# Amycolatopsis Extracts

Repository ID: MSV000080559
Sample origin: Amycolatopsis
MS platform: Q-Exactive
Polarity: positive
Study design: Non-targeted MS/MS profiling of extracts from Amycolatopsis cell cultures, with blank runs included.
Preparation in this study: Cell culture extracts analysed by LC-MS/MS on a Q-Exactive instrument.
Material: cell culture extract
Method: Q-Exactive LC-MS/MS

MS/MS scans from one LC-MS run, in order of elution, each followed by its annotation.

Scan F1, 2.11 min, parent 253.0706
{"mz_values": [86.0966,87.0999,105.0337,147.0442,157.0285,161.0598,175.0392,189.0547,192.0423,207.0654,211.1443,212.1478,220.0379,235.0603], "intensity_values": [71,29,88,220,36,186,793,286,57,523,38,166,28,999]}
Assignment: C12H13O6+; most likely C12H12O6 as [M+H]+. No structure assigned. Confidence 0.95.
Peak formulas, by exact mass: m/z 105.0337 C7H5O+; m/z 147.0442 C9H7O2+; m/z 161.0598 C10H9O2+ loss of C2H4O4; m/z 175.0392 C10H7O3+ loss of C2H6O3; m/z 189.0547 C11H9O3+ loss of CH2O2 + H2O; m/z 207.0654 C11H11O4+ loss of CH2O2; m/z 235.0603 C12H11O5+ loss of H2O

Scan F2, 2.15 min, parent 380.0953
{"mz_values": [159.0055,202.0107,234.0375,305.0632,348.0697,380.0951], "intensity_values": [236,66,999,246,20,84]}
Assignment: C15H19NNaO9+; most likely C15H19NO9 as [M+Na]+. No structure assigned. Likely class: Organooxygen compounds. Confidence 0.99.
Peak formulas, by exact mass: m/z 159.0055 C7H4NaO3+; m/z 202.0107 C8H5NNaO4+; m/z 234.0375 C9H9NNaO5+; m/z 305.0632 C13H14NaO7+ loss of C2H5NO2; m/z 380.0951 C15H19NNaO9+ precursor

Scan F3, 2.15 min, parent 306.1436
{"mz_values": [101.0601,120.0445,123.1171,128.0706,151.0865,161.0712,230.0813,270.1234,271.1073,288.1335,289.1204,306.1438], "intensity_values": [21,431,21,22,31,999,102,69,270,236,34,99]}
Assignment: Best formula C15H19N3O4 as [M+H]+; not identified further.
Peak formulas, by exact mass: m/z 120.0445 C7H6NO+; m/z 161.0712 C9H9N2O+; m/z 230.0813 C13H12NO3+ loss of C2H8N2O; m/z 270.1234 C15H16N3O2+ loss of 2 H2O; m/z 271.1073 C15H15N2O3+ loss of H2O + NH3; m/z 288.1335 C15H18N3O3+ loss of H2O; m/z 306.1438 C15H20N3O4+ precursor

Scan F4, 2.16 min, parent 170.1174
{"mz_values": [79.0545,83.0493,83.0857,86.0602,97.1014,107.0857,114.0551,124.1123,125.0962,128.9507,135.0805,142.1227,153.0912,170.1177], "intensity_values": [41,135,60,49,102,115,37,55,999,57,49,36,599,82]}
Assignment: Composition C9H16NO2+; not identified further. Confidence 1.00.
Peak formulas, by exact mass: m/z 79.0545 C6H7+ loss of C3H9NO2; m/z 83.0493 C5H7O+ loss of C4H9NO; m/z 83.0857 C6H11+ loss of C3H5NO2; m/z 86.0602 C4H8NO+ loss of C5H8O; m/z 97.1014 C7H13+ loss of C2H3NO2; m/z 107.0857 C8H11+ loss of CH5NO2; m/z 124.1123 C8H14N+ loss of CH2O2; m/z 125.0962 C8H13O+ loss of CH3NO; m/z 135.0805 C9H11O+ loss of H2O + NH3; m/z 153.0912 C9H13O2+ loss of NH3; m/z 170.1177 C9H16NO2+ precursor

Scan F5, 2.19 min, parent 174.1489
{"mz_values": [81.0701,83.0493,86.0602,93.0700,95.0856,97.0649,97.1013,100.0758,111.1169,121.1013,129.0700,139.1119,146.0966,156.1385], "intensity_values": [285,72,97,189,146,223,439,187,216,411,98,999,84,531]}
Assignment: Composition C9H20NO2+; not identified further. Likely class: Fatty Acyls. Confidence 1.00.
Peak formulas, by exact mass: m/z 81.0701 C6H9+ loss of C3H11NO2; m/z 83.0493 C5H7O+ loss of C4H13NO; m/z 86.0602 C4H8NO+ loss of C5H12O; m/z 93.0700 C7H9+ loss of C2H11NO2; m/z 95.0856 C7H11+ loss of C2H9NO2; m/z 97.0649 C6H9O+ loss of C3H11NO; m/z 97.1013 C7H13+ loss of C2H7NO2; m/z 100.0758 C5H10NO+ loss of C4H10O; m/z 111.1169 C8H15+ loss of CH5NO2; m/z 121.1013 C9H13+ loss of 2 H2O + NH3; m/z 139.1119 C9H15O+ loss of H2O + NH3; m/z 156.1385 C9H18NO+ loss of H2O

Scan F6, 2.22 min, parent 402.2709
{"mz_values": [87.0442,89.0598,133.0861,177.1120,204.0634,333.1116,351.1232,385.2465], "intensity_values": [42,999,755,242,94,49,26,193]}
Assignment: C17H40NO9+; most likely C17H36O9 as [M+NH4]+. No structure assigned. Confidence 0.98.
Peak formulas, by exact mass: m/z 87.0442 C4H7O2+; m/z 89.0598 C4H9O2+; m/z 133.0861 C6H13O3+; m/z 177.1120 C8H17O4+
Structure candidates for C17H36O9 [M+NH4]+, most likely first: COCCOCCOCCOCCOCCOCCOCCOCCO (23%); OCCOCCOCCOCCCOCCOCCOCCOCCO (in silico) (6%); OCCOCCOCCCOCCOCCOCCOCCOCCO (in silico) (3%); not listed (68%)

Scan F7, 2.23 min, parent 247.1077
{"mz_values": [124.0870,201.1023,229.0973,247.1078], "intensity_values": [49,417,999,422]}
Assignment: C13H15N2O3+; most likely C13H14N2O3 as [M+H]+. No structure assigned. Confidence 0.89.
Peak formulas, by exact mass: m/z 201.1023 C12H13N2O+ loss of CH2O2; m/z 229.0973 C13H13N2O2+ loss of H2O; m/z 247.1078 C13H15N2O3+ precursor

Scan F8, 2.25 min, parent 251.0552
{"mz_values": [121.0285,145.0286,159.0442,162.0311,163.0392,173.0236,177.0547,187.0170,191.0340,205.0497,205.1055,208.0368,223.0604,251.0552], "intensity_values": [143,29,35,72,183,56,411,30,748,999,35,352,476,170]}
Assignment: C12H11O6+; most likely C12H10O6 as [M+H]+. No structure assigned. Confidence 0.97.
Peak formulas, by exact mass: m/z 121.0285 C7H5O2+; m/z 163.0392 C9H7O3+ loss of C3H4O3; m/z 177.0547 C10H9O3+ loss of C2H2O3; m/z 191.0340 C10H7O4+ loss of C2H4O2; m/z 205.0497 C11H9O4+ loss of CH2O2; m/z 208.0368 C10H8O5+•; m/z 223.0604 C11H11O5+ loss of CO; m/z 251.0552 C12H11O6+ precursor
Structure candidates for C12H10O6 [M+H]+, most likely first: 4,5,8-trihydroxy-7-methoxy-6-methylnaphthalene-1,2-dione, COc1c(C)c(O)c2c(c1O)C(=O)C(=O)C=C2O (20%); CCc1c(O)c(O)c2c(c1O)C(O)=CC(=O)C2=O (4%); not listed (76%)

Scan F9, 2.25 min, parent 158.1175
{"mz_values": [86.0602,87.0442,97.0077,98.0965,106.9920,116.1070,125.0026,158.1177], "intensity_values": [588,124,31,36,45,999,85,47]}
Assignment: C8H16NO2+; most likely C8H15NO2 as [M+H]+. No structure assigned. Confidence 0.91.
Peak formulas, by exact mass: m/z 86.0602 C4H8NO+ loss of C4H8O; m/z 87.0442 C4H7O2+ loss of C4H9N; m/z 116.1070 C6H14NO+ loss of C2H2O; m/z 158.1177 C8H16NO2+ precursor

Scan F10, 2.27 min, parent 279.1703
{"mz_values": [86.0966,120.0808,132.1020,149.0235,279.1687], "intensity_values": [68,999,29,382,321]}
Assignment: C15H23N2O3+; most likely C15H22N2O3 as [M+H]+. No structure assigned. Likely class: Carboxylic acids and derivatives. Confidence 0.96.
Peak formulas, by exact mass: m/z 86.0966 C5H12N+; m/z 120.0808 C8H10N+; m/z 149.0235 C8H5O3+; m/z 279.1687 C15H23N2O3+ precursor
Structure candidates for C15H22N2O3 [M+H]+, most likely first: H-Leu-Phe-OH, CC(C)CC(N)C(=O)NC(Cc1ccccc1)C(=O)O (5%); H-Phe-Leu-OH, CC(C)CC(NC(=O)C(N)Cc1ccccc1)C(=O)O (5%); not listed (90%)

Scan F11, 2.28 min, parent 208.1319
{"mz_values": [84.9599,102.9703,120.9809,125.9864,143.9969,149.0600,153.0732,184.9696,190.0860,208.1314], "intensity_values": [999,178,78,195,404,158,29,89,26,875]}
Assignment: No confident match or formula.

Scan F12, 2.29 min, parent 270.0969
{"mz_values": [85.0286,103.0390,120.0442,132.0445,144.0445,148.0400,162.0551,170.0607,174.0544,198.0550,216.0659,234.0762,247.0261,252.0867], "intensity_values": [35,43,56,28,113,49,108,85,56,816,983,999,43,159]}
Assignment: C12H16NO6+; most likely C12H15NO6 as [M+H]+. No structure assigned. Likely class: Benzene and substituted derivatives. Confidence 1.00.
Peak formulas, by exact mass: m/z 103.0390 C4H7O3+; m/z 120.0442 C7H6NO+; m/z 144.0445 C9H6NO+; m/z 148.0400 C8H6NO2+; m/z 162.0551 C9H8NO2+; m/z 170.0607 C11H8NO+; m/z 174.0544 C10H8NO2+ loss of C2H8O4; m/z 198.0550 C12H8NO2+ loss of H8O4; m/z 216.0659 C12H10NO3+ loss of 3 H2O; m/z 234.0762 C12H12NO4+ loss of 2 H2O; m/z 252.0867 C12H14NO5+ loss of H2O
Structure candidates for C12H15NO6 [M+H]+, most likely first: 2-(2,3,4,5-tetrahydroxypent-1-enylamino)benzoic acid, O=C(O)c1ccccc1NC=C(O)C(O)C(O)CO (48%); 2-[(2,3,4-trihydroxyoxolan-2-yl)methylamino]benzoic acid, O=C(O)c1ccccc1NCC1(O)OCC(O)C1O (13%); Nc1c(C(=O)O)cccc1C1OC(CO)C(O)C1O (6%); O=C(O)c1ccccc1NC1OC(CO)C(O)C1O (4%); 2-[(3,4,5-trihydroxyoxan-2-yl)amino]benzoic acid, O=C(O)c1ccccc1NC1OCC(O)C(O)C1O (4%); not listed (25%)

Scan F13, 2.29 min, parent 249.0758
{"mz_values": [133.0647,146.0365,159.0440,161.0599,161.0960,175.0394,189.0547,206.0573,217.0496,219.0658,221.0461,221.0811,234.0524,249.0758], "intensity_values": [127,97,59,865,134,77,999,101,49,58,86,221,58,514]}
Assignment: C13H13O5+; most likely C13H12O5 as [M+H]+. No structure assigned. Confidence 0.92.
Peak formulas, by exact mass: m/z 133.0647 C9H9O+; m/z 159.0440 C10H7O2+ loss of C3H6O3; m/z 161.0599 C10H9O2+ loss of C3H4O3; m/z 161.0960 C11H13O+ loss of C2O4; m/z 175.0394 C10H7O3+ loss of C3H6O2; m/z 189.0547 C11H9O3+ loss of C2H4O2; m/z 206.0573 C11H10O4+•; m/z 217.0496 C12H9O4+ loss of CH4O; m/z 219.0658 C12H11O4+ loss of CH2O; m/z 221.0461 C11H9O5+ loss of C2H4; m/z 221.0811 C12H13O4+ loss of CO; m/z 249.0758 C13H13O5+ precursor
Structure candidates for C13H12O5 [M+H]+, most likely first: 5-hydroxy-2,3-dimethoxy-7-methylnaphthalene-1,4-dione, COC1=C(OC)C(=O)c2c(O)cc(C)cc2C1=O (15%); not listed (85%)

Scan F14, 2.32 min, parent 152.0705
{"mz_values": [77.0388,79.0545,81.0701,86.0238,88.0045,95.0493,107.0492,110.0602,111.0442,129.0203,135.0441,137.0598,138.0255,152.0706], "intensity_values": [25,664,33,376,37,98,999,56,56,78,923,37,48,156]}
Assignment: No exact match. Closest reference: 3,4-dihydroxyphenylglycol, OCC(O)c1ccc(O)c(O)c1 ([M+H-H2O]+ 153.0546), shifted by -0.9840 (+HN -O). (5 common, 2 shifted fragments) That gives C8H10NO2+. Treat the relationship as a lead only.
Peak formulas, by exact mass: m/z 79.0545 C6H7+ loss of C2H3NO2; m/z 81.0701 C6H9+ loss of C2HNO2; m/z 95.0493 C6H7O+ loss of C2H3NO; m/z 107.0492 C7H7O+ loss of CH3NO; m/z 110.0602 C6H8NO+ loss of C2H2O; m/z 111.0442 C6H7O2+ loss of C2H3N; m/z 135.0441 C8H7O2+ loss of NH3; m/z 152.0706 C8H10NO2+ precursor

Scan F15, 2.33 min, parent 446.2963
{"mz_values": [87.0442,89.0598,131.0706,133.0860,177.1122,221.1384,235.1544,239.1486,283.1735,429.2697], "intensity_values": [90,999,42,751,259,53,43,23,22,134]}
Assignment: C19H44NO10+; most likely C19H40O10 as [M+NH4]+. No structure assigned. Likely class: Organooxygen compounds. Confidence 0.99.
Peak formulas, by exact mass: m/z 87.0442 C4H7O2+; m/z 89.0598 C4H9O2+; m/z 131.0706 C6H11O3+; m/z 133.0860 C6H13O3+; m/z 177.1122 C8H17O4+; m/z 221.1384 C10H21O5+; m/z 235.1544 C11H23O5+; m/z 429.2697 C19H41O10+ loss of NH3
Structure candidates for C19H40O10 [M+NH4]+, most likely first: CC(O)COCCOCCOCCOCCOCCOCCOCCOCCO (27%); CC(CO)OCCOCCOCCOCCOCCOCCOCCOCCO (in silico) (9%); nonaethylene glycol monomethyl ether, COCCOCCOCCOCCOCCOCCOCCOCCOCCO (7%); OCCCOCCOCCOCCOCCOCCOCCOCCOCCO (in silico) (4%); not listed (53%)

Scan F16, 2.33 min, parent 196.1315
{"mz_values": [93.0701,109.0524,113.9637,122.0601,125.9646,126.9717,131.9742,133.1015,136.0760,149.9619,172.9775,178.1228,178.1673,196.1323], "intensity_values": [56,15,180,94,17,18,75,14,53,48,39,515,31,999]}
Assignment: No annotation.

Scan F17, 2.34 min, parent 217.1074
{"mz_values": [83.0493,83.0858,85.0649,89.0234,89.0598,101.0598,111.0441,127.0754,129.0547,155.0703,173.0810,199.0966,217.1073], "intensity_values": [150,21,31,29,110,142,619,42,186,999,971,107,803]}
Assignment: Composition C10H17O5+; not identified further. Confidence 0.99.
Peak formulas, by exact mass: m/z 83.0493 C5H7O+; m/z 89.0598 C4H9O2+; m/z 101.0598 C5H9O2+; m/z 111.0441 C6H7O2+; m/z 127.0754 C7H11O2+ loss of C3H6O3; m/z 129.0547 C6H9O3+ loss of C4H8O2; m/z 155.0703 C8H11O3+ loss of C2H6O2; m/z 173.0810 C8H13O4+ loss of C2H4O; m/z 199.0966 C10H15O4+ loss of H2O; m/z 217.1073 C10H17O5+ precursor

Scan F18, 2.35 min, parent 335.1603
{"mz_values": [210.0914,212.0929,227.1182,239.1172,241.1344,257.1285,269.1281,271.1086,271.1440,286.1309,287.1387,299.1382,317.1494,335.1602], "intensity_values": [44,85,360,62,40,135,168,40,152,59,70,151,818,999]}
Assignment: C17H23N2O5+; most likely C17H22N2O5 as [M+H]+. No structure assigned. Confidence 0.94.
Peak formulas, by exact mass: m/z 210.0914 C14H12NO+; m/z 212.0929 C10H14NO4+; m/z 227.1182 C14H15N2O+; m/z 239.1172 C15H15N2O+ loss of C2H8O4; m/z 241.1344 C15H17N2O+ loss of C2H6O4; m/z 257.1285 C15H17N2O2+ loss of C2H6O3; m/z 269.1281 C16H17N2O2+ loss of CH6O3; m/z 271.1086 C15H15N2O3+ loss of C2H8O2; m/z 271.1440 C16H19N2O2+ loss of CH2O2 + H2O; m/z 287.1387 C16H19N2O3+ loss of CH4O2; m/z 299.1382 C17H19N2O3+ loss of 2 H2O; m/z 317.1494 C17H21N2O4+ loss of H2O; m/z 335.1602 C17H23N2O5+ precursor

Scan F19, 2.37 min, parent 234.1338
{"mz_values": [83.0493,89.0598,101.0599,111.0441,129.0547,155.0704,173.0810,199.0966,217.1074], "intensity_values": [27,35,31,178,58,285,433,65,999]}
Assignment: Composition C10H20NO5+; not identified further. Confidence 1.00.
Peak formulas, by exact mass: m/z 111.0441 C6H7O2+; m/z 129.0547 C6H9O3+; m/z 155.0704 C8H11O3+ loss of C2H9NO2; m/z 173.0810 C8H13O4+ loss of C2H7NO; m/z 199.0966 C10H15O4+ loss of H2O + NH3; m/z 217.1074 C10H17O5+ loss of NH3

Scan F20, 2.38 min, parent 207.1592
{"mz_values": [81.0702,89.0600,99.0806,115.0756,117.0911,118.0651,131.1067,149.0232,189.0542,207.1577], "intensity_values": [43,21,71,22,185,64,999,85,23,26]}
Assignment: C10H23O4+; most likely C10H22O4 as [M+H]+. No structure assigned. Likely class: Organooxygen compounds. Confidence 0.93.
Peak formulas, by exact mass: m/z 81.0702 C6H9+; m/z 99.0806 C6H11O+; m/z 117.0911 C6H13O2+ loss of C4H10O2; m/z 131.1067 C7H15O2+ loss of C3H8O2; m/z 207.1577 C10H23O4+ precursor

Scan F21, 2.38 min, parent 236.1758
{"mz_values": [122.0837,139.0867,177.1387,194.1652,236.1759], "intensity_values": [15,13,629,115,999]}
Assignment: Composition C13H22N3O+; not identified further. Confidence 0.99.
Peak formulas, by exact mass: m/z 177.1387 C11H17N2+ loss of C2H5NO; m/z 194.1652 C11H20N3+ loss of C2H2O; m/z 236.1759 C13H22N3O+ precursor

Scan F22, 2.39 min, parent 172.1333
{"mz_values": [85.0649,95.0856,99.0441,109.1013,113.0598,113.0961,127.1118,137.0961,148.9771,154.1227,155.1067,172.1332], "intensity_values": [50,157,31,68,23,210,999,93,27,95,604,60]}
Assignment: Composition C9H18NO2+; not identified further. Confidence 0.99.
Peak formulas, by exact mass: m/z 85.0649 C5H9O+ loss of C4H9NO; m/z 95.0856 C7H11+ loss of C2H7NO2; m/z 109.1013 C8H13+ loss of CH5NO2; m/z 113.0961 C7H13O+ loss of C2H5NO; m/z 127.1118 C8H15O+ loss of CH3NO; m/z 137.0961 C9H13O+ loss of H2O + NH3; m/z 154.1227 C9H16NO+ loss of H2O; m/z 155.1067 C9H15O2+ loss of NH3; m/z 172.1332 C9H18NO2+ precursor

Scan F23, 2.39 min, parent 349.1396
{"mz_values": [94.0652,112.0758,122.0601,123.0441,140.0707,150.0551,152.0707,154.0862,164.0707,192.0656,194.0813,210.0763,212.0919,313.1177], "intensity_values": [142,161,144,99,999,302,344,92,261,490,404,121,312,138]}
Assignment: Composition C17H21N2O6+; not identified further. Confidence 0.97.
Peak formulas, by exact mass: m/z 94.0652 C6H8N+; m/z 112.0758 C6H10NO+; m/z 122.0601 C7H8NO+; m/z 123.0441 C7H7O2+; m/z 140.0707 C7H10NO2+; m/z 150.0551 C8H8NO2+; m/z 152.0707 C8H10NO2+; m/z 154.0862 C8H12NO2+; m/z 164.0707 C9H10NO2+; m/z 192.0656 C10H10NO3+; m/z 194.0813 C10H12NO3+; m/z 210.0763 C10H12NO4+; m/z 212.0919 C10H14NO4+; m/z 313.1177 C17H17N2O4+ loss of 2 H2O

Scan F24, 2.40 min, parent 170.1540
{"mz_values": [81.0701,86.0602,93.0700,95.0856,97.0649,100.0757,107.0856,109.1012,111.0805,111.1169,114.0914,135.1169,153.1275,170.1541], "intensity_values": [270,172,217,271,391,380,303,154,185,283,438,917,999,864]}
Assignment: Composition C10H20NO+; not identified further. Confidence 1.00.
Peak formulas, by exact mass: m/z 81.0701 C6H9+ loss of C4H11NO; m/z 86.0602 C4H8NO+ loss of C6H12; m/z 93.0700 C7H9+ loss of C3H11NO; m/z 95.0856 C7H11+ loss of C3H9NO; m/z 97.0649 C6H9O+ loss of C4H11N; m/z 100.0757 C5H10NO+ loss of C5H10; m/z 107.0856 C8H11+ loss of C2H9NO; m/z 109.1012 C8H13+ loss of C2H7NO; m/z 111.0805 C7H11O+ loss of C3H9N; m/z 111.1169 C8H15+ loss of C2H5NO; m/z 114.0914 C6H12NO+ loss of C4H8; m/z 135.1169 C10H15+ loss of H2O + NH3; m/z 153.1275 C10H17O+ loss of NH3; m/z 170.1541 C10H20NO+ precursor

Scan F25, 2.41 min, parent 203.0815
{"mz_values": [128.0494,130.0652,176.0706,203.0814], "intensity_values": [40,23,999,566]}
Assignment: C11H11N2O2+; most likely C11H10N2O2 as [M+H]+. No structure assigned. Confidence 0.95.
Peak formulas, by exact mass: m/z 176.0706 C10H10NO2+ loss of HCN; m/z 203.0814 C11H11N2O2+ precursor

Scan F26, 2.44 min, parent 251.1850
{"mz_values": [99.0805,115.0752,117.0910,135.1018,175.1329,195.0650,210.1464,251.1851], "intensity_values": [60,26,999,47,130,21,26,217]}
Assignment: C12H27O5+; most likely C12H26O5 as [M+H]+. No structure assigned. Confidence 1.00.
Peak formulas, by exact mass: m/z 99.0805 C6H11O+; m/z 117.0910 C6H13O2+; m/z 135.1018 C6H15O3+; m/z 175.1329 C9H19O3+ loss of C3H8O2; m/z 251.1851 C12H27O5+ precursor
Structure candidates for C12H26O5 [M+H]+, most likely first: CC(O)COCC(C)OC(C)COCC(C)O (29%); Tetrapropylene glycol, CC(O)COC(C)COC(C)COC(C)CO (18%); CC(O)COC(C)COCC(C)OCC(C)O (17%); 1-[2-[2-(2-hydroxypropoxy)propoxy]propoxy]propan-2-ol, CC(O)COCC(C)OCC(C)OCC(C)O (9%); 3-[3-[3-(3-hydroxypropoxy)propoxy]propoxy]propan-1-ol, OCCCOCCCOCCCOCCCO (9%); not listed (18%)

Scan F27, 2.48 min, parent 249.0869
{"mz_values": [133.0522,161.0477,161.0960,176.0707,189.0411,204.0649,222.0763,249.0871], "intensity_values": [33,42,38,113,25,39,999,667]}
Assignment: Tentative composition C12H13N2O4+. Confidence 0.84.
Peak formulas, by exact mass: m/z 176.0707 C10H10NO2+ loss of C2H3NO2; m/z 222.0763 C11H12NO4+ loss of HCN; m/z 249.0871 C12H13N2O4+ precursor
Structure candidates for C12H12N2O4 [M+H]+, most likely first: COC(=O)c1cc2c(c(OC)c1)OC(C#N)CN2 (14%); not listed (86%)

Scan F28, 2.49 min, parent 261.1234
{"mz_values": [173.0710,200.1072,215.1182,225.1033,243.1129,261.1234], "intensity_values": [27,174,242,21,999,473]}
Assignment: C14H17N2O3+; most likely C14H16N2O3 as [M+H]+. No structure assigned. Confidence 0.71.
Peak formulas, by exact mass: m/z 200.1072 C13H14NO+ loss of CH3NO2; m/z 215.1182 C13H15N2O+ loss of CH2O2; m/z 243.1129 C14H15N2O2+ loss of H2O; m/z 261.1234 C14H17N2O3+ precursor

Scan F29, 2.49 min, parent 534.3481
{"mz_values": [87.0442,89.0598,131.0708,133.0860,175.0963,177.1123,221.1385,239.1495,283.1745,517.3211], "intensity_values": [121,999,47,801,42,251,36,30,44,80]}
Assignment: C23H52NO12+; most likely C23H48O12 as [M+NH4]+. No structure assigned. Likely class: Organooxygen compounds. Confidence 0.99.
Peak formulas, by exact mass: m/z 87.0442 C4H7O2+; m/z 89.0598 C4H9O2+; m/z 131.0708 C6H11O3+; m/z 133.0860 C6H13O3+; m/z 175.0963 C8H15O4+; m/z 177.1123 C8H17O4+; m/z 283.1745 C12H27O7+; m/z 517.3211 C23H49O12+ loss of NH3
Structure candidates for C23H48O12 [M+NH4]+, most likely first: CC(O)COCCOCCOCCOCCOCCOCCOCCOCCOCCOCCO (30%); COCCOCCOCCOCCOCCOCCOCCOCCOCCOCCOCCO (28%); OCCCOCCOCCOCCOCCOCCOCCOCCOCCOCCOCCO (12%); CC(CO)OCCOCCOCCOCCOCCOCCOCCOCCOCCOCCO (in silico) (3%); not listed (27%)

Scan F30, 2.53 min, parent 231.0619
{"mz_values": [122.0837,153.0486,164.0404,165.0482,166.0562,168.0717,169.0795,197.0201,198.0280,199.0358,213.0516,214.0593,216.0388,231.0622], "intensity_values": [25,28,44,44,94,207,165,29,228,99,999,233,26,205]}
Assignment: C9H15N2OS2+; most likely C9H14N2OS2 as [M+H]+. No structure assigned. Confidence 0.98.
Peak formulas, by exact mass: m/z 165.0482 C8H9N2S+ loss of CH6OS; m/z 168.0717 C8H12N2S+•; m/z 169.0795 C8H13N2S+ loss of CH2OS; m/z 198.0280 C8H10N2S2+•; m/z 199.0358 C8H11N2S2+ loss of CH4O; m/z 213.0516 C9H13N2S2+ loss of H2O; m/z 214.0593 C9H14N2S2+•; m/z 231.0622 C9H15N2OS2+ precursor

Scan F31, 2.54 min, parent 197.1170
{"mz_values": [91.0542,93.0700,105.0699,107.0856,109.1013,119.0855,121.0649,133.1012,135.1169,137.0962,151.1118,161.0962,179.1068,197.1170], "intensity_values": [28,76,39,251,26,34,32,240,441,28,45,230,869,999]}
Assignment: C11H16O3, seen as [M+H]+. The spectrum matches Loliolide, CC1(C)CC(O)CC2(C)OC(=O)C=C12 (MSI level 2). Stereochemistry is not determined.
Peak formulas, by exact mass: m/z 91.0542 C7H7+; m/z 93.0700 C7H9+; m/z 105.0699 C8H9+ loss of C3H8O3; m/z 107.0856 C8H11+ loss of C3H6O3; m/z 109.1013 C8H13+ loss of C3H4O3; m/z 119.0855 C9H11+ loss of C2H6O3; m/z 121.0649 C8H9O+ loss of C3H8O2; m/z 133.1012 C10H13+ loss of CH2O2 + H2O; m/z 135.1169 C10H15+ loss of CH2O3; m/z 137.0962 C9H13O+ loss of C2H4O2; m/z 151.1118 C10H15O+ loss of CH2O2; m/z 161.0962 C11H13O+ loss of 2 H2O; m/z 179.1068 C11H15O2+ loss of H2O; m/z 197.1170 C11H17O3+ precursor

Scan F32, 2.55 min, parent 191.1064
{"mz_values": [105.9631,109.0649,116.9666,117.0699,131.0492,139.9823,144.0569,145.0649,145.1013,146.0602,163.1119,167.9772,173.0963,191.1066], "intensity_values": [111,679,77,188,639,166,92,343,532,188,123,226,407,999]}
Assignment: Composition C12H15O2+; not identified further. Confidence 0.99.
Peak formulas, by exact mass: m/z 109.0649 C7H9O+ loss of C5H6O; m/z 117.0699 C9H9+ loss of C3H6O2; m/z 131.0492 C9H7O+ loss of C3H8O; m/z 144.0569 C10H8O+•; m/z 145.0649 C10H9O+ loss of C2H6O; m/z 145.1013 C11H13+ loss of CH2O2; m/z 163.1119 C11H15O+ loss of CO; m/z 173.0963 C12H13O+ loss of H2O; m/z 191.1066 C12H15O2+ precursor

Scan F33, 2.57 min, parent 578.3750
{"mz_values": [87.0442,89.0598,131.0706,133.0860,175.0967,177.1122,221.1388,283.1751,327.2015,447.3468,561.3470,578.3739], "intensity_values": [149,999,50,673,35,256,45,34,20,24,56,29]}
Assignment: C25H56NO13+; most likely C25H52O13 as [M+NH4]+. No structure assigned. Confidence 1.00.
Peak formulas, by exact mass: m/z 87.0442 C4H7O2+; m/z 89.0598 C4H9O2+; m/z 131.0706 C6H11O3+; m/z 133.0860 C6H13O3+; m/z 177.1122 C8H17O4+; m/z 221.1388 C10H21O5+; m/z 561.3470 C25H53O13+ loss of NH3; m/z 578.3739 C25H56NO13+ precursor
Structure candidates for C25H52O13 [M+NH4]+, most likely first: COCCOCCOCCOCCOCCOCCOCCOCCOCCOCCOCCOCCO (30%); CC(O)COCCOCCOCCOCCOCCOCCOCCOCCOCCOCCOCCO (13%); OCCCOCCOCCOCCOCCOCCOCCOCCOCCOCCOCCOCCO (in silico) (4%); not listed (53%)
